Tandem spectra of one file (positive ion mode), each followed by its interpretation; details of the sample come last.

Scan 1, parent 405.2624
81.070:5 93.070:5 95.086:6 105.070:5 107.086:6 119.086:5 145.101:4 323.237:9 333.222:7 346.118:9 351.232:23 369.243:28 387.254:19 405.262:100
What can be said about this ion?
Level 3: C24H36O5 | [M+H]+ | 3a-7,12-diketo-cholanic-acid or isomer | CC(CCC(=O)O)C1CCC2C3C(=O)CC4CC(O)CCC4(C)C3CC(=O)C12C. Elutes at 317 s.
Fragment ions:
- 405.262 = precursor
- 387.254 = C24H35O4+ loss of H2O
- 369.243 = C24H33O3+ loss of 2 H2O
- 351.232 = C24H31O2+ loss of 3 H2O
- 333.222 = C24H29O+ loss of H8O4
- 323.237 = C23H31O+ loss of CH6O4
- 145.101 = C11H13+
- 119.086 = C9H11+
- 107.086 = C8H11+
- 105.070 = C8H9+
- 95.086 = C7H11+
- 93.070 = C7H9+

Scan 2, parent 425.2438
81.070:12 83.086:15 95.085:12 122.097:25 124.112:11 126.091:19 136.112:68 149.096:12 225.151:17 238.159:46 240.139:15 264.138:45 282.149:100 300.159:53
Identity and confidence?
Ion C25H33N2O4+; neutral C25H32N2O4, RDBE 11; structure open. Elutes at 319 s.
Fragment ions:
- 300.159 = C18H22NO3+ loss of C7H11NO
- 282.149 = C18H20NO2+ loss of C7H13NO2
- 264.138 = C18H18NO+ loss of C7H15NO3
- 240.139 = C16H18NO+ loss of C9H15NO3
- 238.159 = C17H20N+ loss of C8H13NO4
- 225.151 = C16H19N+•
- 149.096 = C10H13O+
- 136.112 = C9H14N+
- 126.091 = C7H12NO+
- 124.112 = C8H14N+
- 122.097 = C8H12N+
- 95.085 = C7H11+
- 83.086 = C6H11+
- 81.070 = C6H9+

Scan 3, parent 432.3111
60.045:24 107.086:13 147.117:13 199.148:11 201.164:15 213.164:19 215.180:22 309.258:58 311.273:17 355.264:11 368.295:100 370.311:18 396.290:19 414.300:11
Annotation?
Ion formula C26H42NO4+; adduct and structure open. Elutes at 319 s.
Fragment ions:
- 414.300 = C26H40NO3+ loss of H2O
- 396.290 = C26H38NO2+ loss of 2 H2O
- 370.311 = C25H40NO+ loss of CH2O3
- 368.295 = C25H38NO+ loss of CH2O2 + H2O
- 355.264 = C24H35O2+ loss of C2H7NO2
- 311.273 = C23H35+ loss of C3H7NO4
- 309.258 = C23H33+ loss of C3H9NO4
- 215.180 = C16H23+
- 213.164 = C16H21+
- 201.164 = C15H21+
- 199.148 = C15H19+
- 147.117 = C11H15+
- 107.086 = C8H11+
- 60.045 = C2H6NO+

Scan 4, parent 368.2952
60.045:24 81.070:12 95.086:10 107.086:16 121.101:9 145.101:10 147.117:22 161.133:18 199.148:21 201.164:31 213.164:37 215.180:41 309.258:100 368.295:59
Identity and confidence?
Best ion formula, uncertain: C25H38NO+. Elutes at 319 s.
Fragment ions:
- 368.295 = precursor
- 309.258 = C23H33+ loss of C2H5NO
- 215.180 = C16H23+ loss of C9H15NO
- 213.164 = C16H21+ loss of C9H17NO
- 201.164 = C15H21+ loss of C10H17NO
- 199.148 = C15H19+ loss of C10H19NO
- 161.133 = C12H17+
- 147.117 = C11H15+
- 145.101 = C11H13+
- 107.086 = C8H11+
- 95.086 = C7H11+
- 81.070 = C6H9+
- 60.045 = C2H6NO+

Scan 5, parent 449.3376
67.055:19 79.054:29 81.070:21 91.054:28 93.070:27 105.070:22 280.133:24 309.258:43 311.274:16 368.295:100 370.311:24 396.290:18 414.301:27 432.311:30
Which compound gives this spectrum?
Ion formula C26H45N2O4+; adduct and structure open. Elutes at 320 s.
Fragment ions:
- 432.311 = C26H42NO4+ loss of NH3
- 414.301 = C26H40NO3+ loss of H2O + NH3
- 396.290 = C26H38NO2+ loss of 2 H2O + NH3
- 370.311 = C25H40NO+ loss of CH5NO3
- 368.295 = C25H38NO+ loss of CH7NO3
- 311.274 = C23H35+ loss of C3H10N2O4
- 309.258 = C23H33+ loss of C3H12N2O4
- 105.070 = C8H9+
- 93.070 = C7H9+
- 91.054 = C7H7+
- 81.070 = C6H9+
- 79.054 = C6H7+
- 67.055 = C5H7+

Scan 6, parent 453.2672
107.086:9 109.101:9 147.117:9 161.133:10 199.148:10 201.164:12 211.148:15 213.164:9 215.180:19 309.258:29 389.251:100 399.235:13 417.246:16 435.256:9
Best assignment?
Best ion formula, uncertain: C25H41O5S+. Elutes at 322 s.
Fragment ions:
- 435.256 = C25H39O4S+ loss of H2O
- 417.246 = C25H37O3S+ loss of 2 H2O
- 399.235 = C25H35O2S+ loss of 3 H2O
- 389.251 = C24H37O2S+ loss of CH2O2 + H2O
- 309.258 = C23H33+ loss of C2H8O5S
- 215.180 = C16H23+
- 213.164 = C16H21+
- 211.148 = C16H19+
- 201.164 = C15H21+
- 199.148 = C15H19+
- 161.133 = C12H17+
- 147.117 = C11H15+
- 109.101 = C8H13+
- 107.086 = C8H11+

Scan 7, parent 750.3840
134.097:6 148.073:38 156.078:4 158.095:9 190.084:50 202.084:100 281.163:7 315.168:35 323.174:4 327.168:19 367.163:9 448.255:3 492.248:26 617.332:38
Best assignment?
No confident match or formula. Elutes at 324 s.

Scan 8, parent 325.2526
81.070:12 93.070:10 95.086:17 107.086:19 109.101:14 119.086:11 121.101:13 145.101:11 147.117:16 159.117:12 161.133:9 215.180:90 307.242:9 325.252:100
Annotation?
Ion formula C23H33O+; adduct and structure open. Elutes at 326 s.
Fragment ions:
- 325.252 = precursor
- 307.242 = C23H31+ loss of H2O
- 215.180 = C16H23+ loss of C7H10O
- 161.133 = C12H17+ loss of C11H16O
- 159.117 = C12H15+ loss of C11H18O
- 147.117 = C11H15+ loss of C12H18O
- 145.101 = C11H13+ loss of C12H20O
- 119.086 = C9H11+
- 109.101 = C8H13+
- 107.086 = C8H11+
- 95.086 = C7H11+
- 93.070 = C7H9+
- 81.070 = C6H9+

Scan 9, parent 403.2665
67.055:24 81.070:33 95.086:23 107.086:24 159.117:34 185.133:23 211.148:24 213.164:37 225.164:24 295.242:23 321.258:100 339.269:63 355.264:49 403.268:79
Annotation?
Precursor ion composition C25H39O2S+; no structure assigned. Elutes at 327 s.
Fragment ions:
- 403.268 = precursor
- 355.264 = C24H35O2+ loss of CH4S
- 339.269 = C24H35O+ loss of CH4OS
- 321.258 = C24H33+ loss of CH6O2S
- 295.242 = C22H31+ loss of C3H8O2S
- 225.164 = C17H21+ loss of C8H18O2S
- 213.164 = C16H21+ loss of C9H18O2S
- 211.148 = C16H19+ loss of C9H20O2S
- 185.133 = C14H17+
- 159.117 = C12H15+
- 107.086 = C8H11+
- 95.086 = C7H11+
- 81.070 = C6H9+
- 67.055 = C5H7+

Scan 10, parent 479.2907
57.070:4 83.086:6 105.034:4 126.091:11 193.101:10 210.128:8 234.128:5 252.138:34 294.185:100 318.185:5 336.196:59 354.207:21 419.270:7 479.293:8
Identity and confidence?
Likely formula C29H38N2O4 ([M+H]+, ion C29H39N2O4+). Elutes at 328 s.
Fragment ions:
- 479.293 = precursor
- 419.270 = C27H35N2O2+ loss of C2H4O2
- 354.207 = C22H28NO3+ loss of C7H11NO
- 336.196 = C22H26NO2+ loss of C7H13NO2
- 318.185 = C22H24NO+ loss of C7H15NO3
- 294.185 = C20H24NO+ loss of C9H15NO3
- 252.138 = C17H18NO+
- 234.128 = C17H16N+
- 210.128 = C15H16N+
- 193.101 = C15H13+
- 126.091 = C7H12NO+
- 83.086 = C6H11+

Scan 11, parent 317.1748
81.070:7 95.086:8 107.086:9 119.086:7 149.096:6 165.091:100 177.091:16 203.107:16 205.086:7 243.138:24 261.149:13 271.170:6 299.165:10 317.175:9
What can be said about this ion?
Ion formula C19H25O4+; adduct and structure open. Elutes at 330 s.
Fragment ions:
- 317.175 = precursor
- 299.165 = C19H23O3+ loss of H2O
- 271.170 = C18H23O2+ loss of CH2O2
- 261.149 = C16H21O3+ loss of C3H4O
- 243.138 = C16H19O2+ loss of C3H6O2
- 205.086 = C12H13O3+ loss of C7H12O
- 203.107 = C13H15O2+ loss of C6H10O2
- 177.091 = C11H13O2+ loss of C8H12O2
- 165.091 = C10H13O2+ loss of C9H12O2
- 149.096 = C10H13O+ loss of C9H12O3
- 119.086 = C9H11+ loss of C10H14O4
- 107.086 = C8H11+
- 95.086 = C7H11+
- 81.070 = C6H9+

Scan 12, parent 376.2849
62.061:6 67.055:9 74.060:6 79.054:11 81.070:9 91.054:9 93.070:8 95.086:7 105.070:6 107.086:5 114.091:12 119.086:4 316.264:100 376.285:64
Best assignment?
Ion formula C23H38NO3+; adduct and structure open. Elutes at 333 s.
Fragment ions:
- 376.285 = precursor
- 316.264 = C21H34NO+ loss of C2H4O2
- 119.086 = C9H11+
- 114.091 = C6H12NO+
- 107.086 = C8H11+
- 105.070 = C8H9+
- 95.086 = C7H11+
- 93.070 = C7H9+
- 91.054 = C7H7+
- 81.070 = C6H9+
- 79.054 = C6H7+
- 74.060 = C3H8NO+
- 67.055 = C5H7+
- 62.061 = C2H8NO+

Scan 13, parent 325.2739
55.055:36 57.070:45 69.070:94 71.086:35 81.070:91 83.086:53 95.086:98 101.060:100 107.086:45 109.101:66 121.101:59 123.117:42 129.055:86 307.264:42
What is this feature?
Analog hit: FA 16:1 | [M+H]+ | delta +70.0419 | +C4H6O. That gives C20H36O3 ([M+H]+). Treat the relationship as a lead only. Elutes at 335 s.
Fragment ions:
- 307.264 = C20H35O2+ loss of H2O
- 123.117 = C9H15+
- 109.101 = C8H13+
- 107.086 = C8H11+
- 95.086 = C7H11+
- 83.086 = C6H11+
- 81.070 = C6H9+
- 71.086 = C5H11+
- 69.070 = C5H9+
- 57.070 = C4H9+
- 55.055 = C4H7+

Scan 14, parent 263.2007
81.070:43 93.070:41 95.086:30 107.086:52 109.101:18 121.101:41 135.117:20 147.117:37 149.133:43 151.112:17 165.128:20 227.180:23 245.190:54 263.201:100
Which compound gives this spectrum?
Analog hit: 1-methyl-4-(6-methylhept-5-en-2-yl)-2,3-dioxabicyclo[2.2.2]oct-5-ene | CC(C)=CCCC(C)C12C=CC(C)(CC1)OO2 | [M+H]+ | delta +26.0157 | +C2H2. So [M+H]+ of C17H26O2. Probably C2H2 more (two carbons and a double bond); the site is not known. The scaffold is a hypothesis. Elutes at 336 s.
Fragment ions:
- 263.201 = precursor
- 245.190 = C17H25O+ loss of H2O
- 227.180 = C17H23+ loss of 2 H2O
- 165.128 = C11H17O+ loss of C6H10O
- 151.112 = C10H15O+ loss of C7H12O
- 149.133 = C11H17+ loss of C6H10O2
- 147.117 = C11H15+ loss of C6H12O2
- 135.117 = C10H15+ loss of C7H12O2
- 109.101 = C8H13+ loss of C9H14O2
- 107.086 = C8H11+ loss of C9H16O2
- 95.086 = C7H11+ loss of C10H16O2
- 93.070 = C7H9+ loss of C10H18O2
- 81.070 = C6H9+ loss of C11H18O2

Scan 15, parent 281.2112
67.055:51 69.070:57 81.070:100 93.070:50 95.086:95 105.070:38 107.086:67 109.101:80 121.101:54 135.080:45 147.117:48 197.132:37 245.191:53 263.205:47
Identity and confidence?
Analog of FA 18:3;O; mass difference -14.0157, -CH2. So [M+H]+ of C17H28O3. Suggests one CH2 fewer (demethylated form or lower homolog). The link is tentative. Elutes at 338 s.
Fragment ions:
- 147.117 = C11H15+ loss of C6H14O3
- 109.101 = C8H13+ loss of C9H16O3
- 107.086 = C8H11+ loss of C9H18O3
- 105.070 = C8H9+ loss of C9H20O3
- 95.086 = C7H11+ loss of C10H18O3
- 93.070 = C7H9+ loss of C10H20O3
- 81.070 = C6H9+
- 69.070 = C5H9+
- 67.055 = C5H7+

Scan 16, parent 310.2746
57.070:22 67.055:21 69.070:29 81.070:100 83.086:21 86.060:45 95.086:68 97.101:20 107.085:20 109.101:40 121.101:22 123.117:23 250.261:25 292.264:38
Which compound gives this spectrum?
Ion formula C19H36NO2+; adduct and structure open. Elutes at 341 s.
Fragment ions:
- 292.264 = C19H34NO+ loss of H2O
- 123.117 = C9H15+ loss of C10H21NO2
- 109.101 = C8H13+
- 107.085 = C8H11+
- 97.101 = C7H13+
- 95.086 = C7H11+
- 86.060 = C4H8NO+
- 83.086 = C6H11+
- 81.070 = C6H9+
- 69.070 = C5H9+
- 67.055 = C5H7+
- 57.070 = C4H9+

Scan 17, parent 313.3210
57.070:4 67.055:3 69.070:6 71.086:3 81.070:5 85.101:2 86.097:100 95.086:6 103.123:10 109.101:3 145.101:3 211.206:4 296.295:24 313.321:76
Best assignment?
Likely formula C19H40N2O ([M+H]+, ion C19H41N2O+). Elutes at 342 s.
Fragment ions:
- 313.321 = precursor
- 296.295 = C19H38NO+ loss of NH3
- 211.206 = C14H27O+ loss of C5H14N2
- 103.123 = C5H15N2+
- 95.086 = C7H11+
- 86.097 = C5H12N+
- 81.070 = C6H9+
- 69.070 = C5H9+
- 57.070 = C4H9+

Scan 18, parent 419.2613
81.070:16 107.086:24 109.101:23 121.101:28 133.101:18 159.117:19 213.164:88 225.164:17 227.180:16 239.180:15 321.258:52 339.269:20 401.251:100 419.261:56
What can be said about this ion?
Level 4: C25H39O3S+. Elutes at 348 s.
Fragment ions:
- 419.261 = precursor
- 401.251 = C25H37O2S+ loss of H2O
- 339.269 = C24H35O+ loss of CH4O2S
- 321.258 = C24H33+ loss of CH6O3S
- 239.180 = C18H23+ loss of C7H16O3S
- 227.180 = C17H23+ loss of C8H16O3S
- 225.164 = C17H21+ loss of C8H18O3S
- 213.164 = C16H21+
- 159.117 = C12H15+
- 133.101 = C10H13+
- 109.101 = C8H13+
- 107.086 = C8H11+
- 81.070 = C6H9+

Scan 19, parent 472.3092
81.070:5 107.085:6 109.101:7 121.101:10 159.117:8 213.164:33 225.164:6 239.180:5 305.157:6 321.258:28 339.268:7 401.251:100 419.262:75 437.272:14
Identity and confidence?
Likely formula C25H42O5S ([M+NH4]+, ion C25H46NO5S+). Elutes at 348 s.
Fragment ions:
- 437.272 = C25H41O4S+ loss of H2O + NH3
- 419.262 = C25H39O3S+ loss of 2 H2O + NH3
- 401.251 = C25H37O2S+ loss of H9NO3
- 339.268 = C24H35O+ loss of CH11NO4S
- 321.258 = C24H33+ loss of CH13NO5S
- 239.180 = C18H23+
- 225.164 = C17H21+
- 213.164 = C16H21+
- 159.117 = C12H15+
- 109.101 = C8H13+
- 107.085 = C8H11+
- 81.070 = C6H9+

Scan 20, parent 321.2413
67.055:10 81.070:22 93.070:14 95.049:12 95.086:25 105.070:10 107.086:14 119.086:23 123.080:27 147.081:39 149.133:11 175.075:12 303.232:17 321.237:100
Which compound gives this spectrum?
No annotation. Elutes at 348 s.

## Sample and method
Source given for the study: environmental samples
Mass spectrometer: Q Exactive
Sample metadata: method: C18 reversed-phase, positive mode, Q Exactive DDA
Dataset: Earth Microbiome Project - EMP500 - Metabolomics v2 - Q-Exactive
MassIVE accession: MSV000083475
